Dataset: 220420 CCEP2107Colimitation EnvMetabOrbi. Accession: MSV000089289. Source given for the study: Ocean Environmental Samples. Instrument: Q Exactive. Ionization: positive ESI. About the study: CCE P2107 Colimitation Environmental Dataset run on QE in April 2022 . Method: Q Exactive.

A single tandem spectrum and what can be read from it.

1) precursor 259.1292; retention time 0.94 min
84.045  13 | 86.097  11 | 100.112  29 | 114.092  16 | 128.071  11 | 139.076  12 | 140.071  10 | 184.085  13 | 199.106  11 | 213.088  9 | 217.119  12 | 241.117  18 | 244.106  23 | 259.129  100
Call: Ion formula C11H19N2O5+; adduct and structure open.
Fragment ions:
m/z 84.045 C4H6NO+
m/z 86.097 C5H12N+
m/z 100.112 C6H14N+
m/z 114.092 C6H12NO+
m/z 128.071 C6H10NO2+
m/z 139.076 C8H11O2+
m/z 140.071 C7H10NO2+
m/z 184.085 C8H12N2O3+•
m/z 217.119 C9H17N2O4+ (loss of C2H2O)
m/z 244.106 C10H16N2O5+•
m/z 259.129 C11H19N2O5+ precursor
